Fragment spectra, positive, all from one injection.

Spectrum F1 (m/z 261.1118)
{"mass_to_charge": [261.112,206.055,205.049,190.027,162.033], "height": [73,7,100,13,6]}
Ion C15H17O4+, likely [M+H]+ of C15H16O4; structure open. Eluted at 308 s.
Peak assignments: 205.049: C11H9O4+ (C4H8 lost); 261.112: C15H17O4+ (precursor)

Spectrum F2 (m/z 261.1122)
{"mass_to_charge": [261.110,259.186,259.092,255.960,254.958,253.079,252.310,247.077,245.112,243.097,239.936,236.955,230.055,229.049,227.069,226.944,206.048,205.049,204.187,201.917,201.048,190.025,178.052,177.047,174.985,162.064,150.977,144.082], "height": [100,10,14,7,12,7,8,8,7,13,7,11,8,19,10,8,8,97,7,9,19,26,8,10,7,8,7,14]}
Composition C15H17O4+; not identified further. Eluted at 309 s.
Peak assignments: 205.049: C11H9O4+ (C4H8 lost); 227.069: C14H11O3+ (CH6O lost); 261.110: C15H17O4+ (precursor)

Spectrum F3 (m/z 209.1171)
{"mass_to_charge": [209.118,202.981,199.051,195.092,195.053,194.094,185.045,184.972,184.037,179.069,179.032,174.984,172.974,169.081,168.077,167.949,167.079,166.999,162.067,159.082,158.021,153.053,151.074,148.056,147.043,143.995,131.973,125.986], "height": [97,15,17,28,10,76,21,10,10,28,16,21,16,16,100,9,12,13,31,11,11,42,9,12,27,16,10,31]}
Composition C12H17O3+; not identified further. Eluted at 312 s.
Peak assignments: 147.043: C9H7O2+ (C3H10O lost); 151.074: C9H11O2+ (C3H6O lost); 153.053: C8H9O3+ (C4H8 lost); 179.069: C10H11O3+ (C2H6 lost); 209.118: C12H17O3+ (precursor)
Structure candidates for C12H16O3 [M+H]+, most likely first: Elemicin, C=CCc1cc(OC)c(OC)c(OC)c1 24%; alpha-Asarone, CC=Cc1cc(OC)c(OC)cc1OC 16%; gamma-Asarone, C=CCc1cc(OC)c(OC)cc1OC 14%; 1,3,5-trimethoxy-2-prop-2-enylbenzene, C=CCc1c(OC)cc(OC)cc1OC 3%; none of these 43%

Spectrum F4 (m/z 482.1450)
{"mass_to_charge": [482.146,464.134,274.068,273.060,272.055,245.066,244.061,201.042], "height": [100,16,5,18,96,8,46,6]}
Ion C25H24NO9+, likely [M+H]+ of C25H23NO9; structure open. Likely class: Benzodioxanes. Eluted at 315 s.
Peak assignments: 244.061: C13H10NO4+; 272.055: C14H10NO5+; 464.134: C25H22NO8+ (H2O lost); 482.146: C25H24NO9+ (precursor)

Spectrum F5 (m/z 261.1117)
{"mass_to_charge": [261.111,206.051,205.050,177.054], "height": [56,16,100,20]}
Composition C15H17O4+; not identified further. Eluted at 320 s.
Peak assignments: 177.054: C10H9O3+ (C5H8O lost); 205.050: C11H9O4+ (C4H8 lost); 261.111: C15H17O4+ (precursor)

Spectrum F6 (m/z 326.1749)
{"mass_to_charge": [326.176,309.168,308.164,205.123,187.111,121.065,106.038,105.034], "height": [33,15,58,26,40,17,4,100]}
Composition C20H24NO3+; not identified further. Eluted at 321 s.
Peak assignments: 105.034: C7H5O+; 121.065: C8H9O+; 187.111: C13H15O+; 205.123: C13H17O2+; 308.164: C20H22NO2+ (H2O lost); 326.176: C20H24NO3+ (precursor)

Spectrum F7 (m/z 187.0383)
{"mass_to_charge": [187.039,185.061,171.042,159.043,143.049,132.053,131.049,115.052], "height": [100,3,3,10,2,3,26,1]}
Ion C11H7O3+, likely [M+H]+ of C11H6O3; structure open. Likely class: Coumarins and derivatives. Eluted at 328 s.
Peak assignments: 131.049: C9H7O+ (C2O2 lost); 143.049: C10H7O+ (CO2 lost); 159.043: C10H7O2+ (CO lost); 187.039: C11H7O3+ (precursor)

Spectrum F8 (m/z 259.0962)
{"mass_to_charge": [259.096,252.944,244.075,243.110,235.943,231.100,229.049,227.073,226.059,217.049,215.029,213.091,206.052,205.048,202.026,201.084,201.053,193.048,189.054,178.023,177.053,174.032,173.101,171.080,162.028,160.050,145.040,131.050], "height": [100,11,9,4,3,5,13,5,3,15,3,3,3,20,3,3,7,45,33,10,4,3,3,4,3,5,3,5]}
Composition C15H15O4+; not identified further. Eluted at 331 s.
Peak assignments: 131.050: C9H7O+; 171.080: C12H11O+ (C3H4O3 lost); 177.053: C10H9O3+ (C5H6O lost); 189.054: C11H9O3+ (C4H6O lost); 193.048: C10H9O4+ (C5H6 lost); 201.053: C12H9O3+ (C3H6O lost); 205.048: C11H9O4+ (C4H6 lost); 213.091: C14H13O2+ (CH2O2 lost); 217.049: C12H9O4+ (C3H6 lost); 229.049: C13H9O4+ (C2H6 lost); 231.100: C14H15O3+ (CO lost); 259.096: C15H15O4+ (precursor)

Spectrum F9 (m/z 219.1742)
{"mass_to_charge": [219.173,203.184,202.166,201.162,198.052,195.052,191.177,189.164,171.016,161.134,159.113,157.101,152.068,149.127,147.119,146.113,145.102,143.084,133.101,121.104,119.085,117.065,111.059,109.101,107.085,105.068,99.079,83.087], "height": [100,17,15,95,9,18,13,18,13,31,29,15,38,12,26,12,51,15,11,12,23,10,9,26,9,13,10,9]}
Composition C15H23O+; not identified further. Eluted at 332 s.
Peak assignments: 83.087: C6H11+; 107.085: C8H11+; 109.101: C8H13+; 119.085: C9H11+; 133.101: C10H13+ (C5H10O lost); 145.102: C11H13+ (C4H10O lost); 157.101: C12H13+ (C3H10O lost); 161.134: C12H17+ (C3H6O lost); 189.164: C14H21+ (CH2O lost); 201.162: C15H21+ (H2O lost); 219.173: C15H23O+ (precursor)

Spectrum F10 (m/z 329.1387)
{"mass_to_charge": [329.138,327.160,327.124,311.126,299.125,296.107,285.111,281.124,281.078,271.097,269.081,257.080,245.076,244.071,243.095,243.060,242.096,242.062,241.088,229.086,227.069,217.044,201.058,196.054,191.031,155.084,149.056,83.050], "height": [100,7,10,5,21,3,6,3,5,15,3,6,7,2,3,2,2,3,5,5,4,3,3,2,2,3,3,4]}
Composition C19H21O5+; not identified further. Eluted at 343 s.
Peak assignments: 83.050: C5H7O+; 155.084: C12H11+; 227.069: C14H11O3+; 229.086: C14H13O3+; 257.080: C15H13O4+ (C4H8O lost); 269.081: C16H13O4+ (C3H8O lost); 271.097: C16H15O4+ (C3H6O lost); 281.078: C17H13O4+ (C2H8O lost); 285.111: C17H17O4+ (C2H4O lost); 299.125: C18H19O4+ (CH2O lost); 311.126: C19H19O4+ (H2O lost); 329.138: C19H21O5+ (precursor)
Structure candidates for C19H20O5 [M+H]+, most likely first: CC1(C)OC2=C(CC3C=C(c4cc(O)cc(O)c4)OC3=C2)CC1O 20%; CC1(C)C2CC(O)C3(C)Oc4cc5oc(=O)ccc5c(O)c4C1C23 4%; CC12CC(O)C3C1C(c1c(cc4oc(=O)ccc4c1O)O2)C3(C)C 4%; none of these 72%

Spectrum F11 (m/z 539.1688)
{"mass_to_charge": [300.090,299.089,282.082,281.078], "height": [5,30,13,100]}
Composition C30H28NaO8+; not identified further. Eluted at 349 s.

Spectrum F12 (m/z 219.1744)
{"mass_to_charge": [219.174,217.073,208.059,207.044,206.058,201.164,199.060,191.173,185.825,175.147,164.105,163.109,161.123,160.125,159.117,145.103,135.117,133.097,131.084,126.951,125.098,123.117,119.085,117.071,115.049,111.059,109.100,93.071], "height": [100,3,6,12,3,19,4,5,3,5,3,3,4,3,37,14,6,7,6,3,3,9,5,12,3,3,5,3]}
Composition C15H23O+; not identified further. Eluted at 350 s.
Peak assignments: 93.071: C7H9+; 109.100: C8H13+; 117.071: C9H9+; 119.085: C9H11+; 123.117: C9H15+ (C6H8O lost); 131.084: C10H11+ (C5H12O lost); 135.117: C10H15+ (C5H8O lost); 159.117: C12H15+ (C3H8O lost); 175.147: C13H19+ (C2H4O lost); 201.164: C15H21+ (H2O lost); 219.174: C15H23O+ (precursor)

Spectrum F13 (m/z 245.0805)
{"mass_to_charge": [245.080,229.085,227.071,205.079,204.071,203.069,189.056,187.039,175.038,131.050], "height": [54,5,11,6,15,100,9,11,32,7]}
Composition C14H13O4+; not identified further. Likely class: Coumarins and derivatives. May be an in-source fragment. Eluted at 351 s.
Peak assignments: 131.050: C9H7O+; 175.038: C10H7O3+ (C4H6O lost); 187.039: C11H7O3+ (C3H6O lost); 189.056: C11H9O3+ (C3H4O lost); 203.069: C12H11O3+ (C2H2O lost); 227.071: C14H11O3+ (H2O lost); 245.080: C14H13O4+ (precursor)

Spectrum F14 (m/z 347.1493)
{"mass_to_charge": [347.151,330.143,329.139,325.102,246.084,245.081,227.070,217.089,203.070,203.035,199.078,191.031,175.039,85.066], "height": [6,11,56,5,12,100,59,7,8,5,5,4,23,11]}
Ion C19H23O6+, likely [M+H]+ of C19H22O6; structure open. Likely class: Coumarins and derivatives. Eluted at 353 s.
Peak assignments: 85.066: C5H9O+; 175.039: C10H7O3+; 203.070: C12H11O3+; 227.070: C14H11O3+; 245.081: C14H13O4+; 329.139: C19H21O5+ (H2O lost); 347.151: C19H23O6+ (precursor)
Structure candidates for C19H22O6 [M+H]+, most likely first: CC(C)CC(=O)OC1C(O)c2c(ccc3ccc(=O)oc23)OC1(C)C 47%; CCC(C)C(=O)OC1C(O)c2c(ccc3ccc(=O)oc23)OC1(C)C 8%; CC(C)CC(=O)OC1c2c(ccc3ccc(=O)oc23)OC(C)(C)C1O 3%; none of these 42%

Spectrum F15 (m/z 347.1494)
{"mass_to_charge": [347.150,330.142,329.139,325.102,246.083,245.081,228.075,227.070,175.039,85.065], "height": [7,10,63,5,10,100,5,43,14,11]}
Ion C19H23O6+, likely [M+H]+ of C19H22O6; structure open. Eluted at 354 s.
Peak assignments: 85.065: C5H9O+; 175.039: C10H7O3+; 227.070: C14H11O3+; 245.081: C14H13O4+; 329.139: C19H21O5+ (H2O lost); 347.150: C19H23O6+ (precursor)
Structure candidates for C19H22O6 [M+H]+, most likely first: CC(C)CC(=O)OC1C(O)c2c(ccc3ccc(=O)oc23)OC1(C)C 47%; CCC(C)C(=O)OC1C(O)c2c(ccc3ccc(=O)oc23)OC1(C)C 8%; CC(C)CC(=O)OC1c2c(ccc3ccc(=O)oc23)OC(C)(C)C1O 3%; none of these 42%

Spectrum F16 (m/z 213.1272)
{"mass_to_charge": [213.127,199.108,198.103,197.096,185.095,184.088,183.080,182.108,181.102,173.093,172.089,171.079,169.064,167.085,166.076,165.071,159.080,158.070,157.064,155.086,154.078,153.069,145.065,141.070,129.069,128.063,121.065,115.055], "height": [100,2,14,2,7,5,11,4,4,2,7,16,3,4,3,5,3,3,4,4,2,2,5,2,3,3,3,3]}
Composition C15H17O+; not identified further. Eluted at 359 s.
Peak assignments: 115.055: C9H7+ (C6H10O lost); 121.065: C8H9O+ (C7H8 lost); 129.069: C10H9+ (C5H8O lost); 141.070: C11H9+ (C4H8O lost); 145.065: C10H9O+ (C5H8 lost); 153.069: C12H9+ (C3H8O lost); 155.086: C12H11+ (C3H6O lost); 157.064: C11H9O+ (C4H8 lost); 159.080: C11H11O+ (C4H6 lost); 167.085: C13H11+ (C2H6O lost); 169.064: C12H9O+ (C3H8 lost); 171.079: C12H11O+ (C3H6 lost); 181.102: C14H13+ (CH4O lost); 183.080: C13H11O+ (C2H6 lost); 185.095: C13H13O+ (C2H4 lost); 197.096: C14H13O+ (CH4 lost); 213.127: C15H17O+ (precursor)

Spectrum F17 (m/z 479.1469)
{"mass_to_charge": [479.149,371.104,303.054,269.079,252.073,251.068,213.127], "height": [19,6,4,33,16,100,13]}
Composition C28H24NaO6+; not identified further. Eluted at 360 s.
Peak assignments: 213.127: C15H17O+; 479.149: C28H24NaO6+ (precursor)

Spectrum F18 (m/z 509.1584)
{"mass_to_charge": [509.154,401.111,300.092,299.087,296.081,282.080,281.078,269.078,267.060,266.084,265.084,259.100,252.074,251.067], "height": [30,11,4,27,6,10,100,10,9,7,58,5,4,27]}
Ion C29H26NaO7+, likely [M+Na]+ of C29H26O7; structure open. Eluted at 371 s.
Peak assignments: 251.067: C14H12NaO3+; 267.060: C14H12NaO4+; 281.078: C15H14NaO4+; 299.087: C15H16NaO5+; 401.111: C26H18NaO3+; 509.154: C29H26NaO7+ (precursor)

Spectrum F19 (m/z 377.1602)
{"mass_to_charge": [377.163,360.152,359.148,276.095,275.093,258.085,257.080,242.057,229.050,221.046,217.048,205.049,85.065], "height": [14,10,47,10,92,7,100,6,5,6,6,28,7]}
Ion C20H25O7+, likely [M+H]+ of C20H24O7; structure open. Eluted at 381 s.
Peak assignments: 85.065: C5H9O+; 205.049: C11H9O4+; 217.048: C12H9O4+; 221.046: C11H9O5+; 229.050: C13H9O4+; 257.080: C15H13O4+; 275.093: C15H15O5+; 359.148: C20H23O6+ (H2O lost); 377.163: C20H25O7+ (precursor)

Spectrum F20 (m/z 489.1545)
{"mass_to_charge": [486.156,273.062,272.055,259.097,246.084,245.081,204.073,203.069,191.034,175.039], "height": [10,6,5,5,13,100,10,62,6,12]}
Composition C28H25O8+; not identified further. Eluted at 385 s.
Peak assignments: 175.039: C10H7O3+; 191.034: C10H7O4+; 203.069: C12H11O3+; 245.081: C14H13O4+; 259.097: C15H15O4+; 273.062: C11H13O8+

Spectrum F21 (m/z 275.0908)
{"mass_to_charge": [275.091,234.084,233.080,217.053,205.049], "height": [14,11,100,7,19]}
Composition C15H15O5+; not identified further. Eluted at 386 s.
Peak assignments: 205.049: C11H9O4+ (C4H6O lost); 233.080: C13H13O4+ (C2H2O lost); 275.091: C15H15O5+ (precursor)

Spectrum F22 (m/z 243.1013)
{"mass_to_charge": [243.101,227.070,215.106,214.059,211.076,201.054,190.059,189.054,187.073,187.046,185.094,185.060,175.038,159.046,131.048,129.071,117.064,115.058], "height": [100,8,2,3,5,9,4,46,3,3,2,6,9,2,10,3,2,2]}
Composition C15H15O3+; not identified further. Eluted at 389 s.
Peak assignments: 129.071: C10H9+; 131.048: C9H7O+; 175.038: C10H7O3+ (C5H8 lost); 185.060: C12H9O2+ (C3H6O lost); 189.054: C11H9O3+ (C4H6 lost); 201.054: C12H9O3+ (C3H6 lost); 211.076: C14H11O2+ (CH4O lost); 215.106: C14H15O2+ (CO lost); 227.070: C14H11O3+ (CH4 lost); 243.101: C15H15O3+ (precursor)

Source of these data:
Organism or sample type: Citrus sinensis
Acquired on: maXis 4G
Preparation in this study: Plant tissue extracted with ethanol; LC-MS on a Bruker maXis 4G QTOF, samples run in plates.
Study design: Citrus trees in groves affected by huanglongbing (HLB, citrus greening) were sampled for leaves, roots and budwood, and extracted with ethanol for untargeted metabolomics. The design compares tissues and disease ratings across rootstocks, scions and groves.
Hlb disease rating: 1
Strain: Parson Brown
Genotype: rootstock: Sour Orange
Material: Roots
Health: Non-Survivor
Dataset: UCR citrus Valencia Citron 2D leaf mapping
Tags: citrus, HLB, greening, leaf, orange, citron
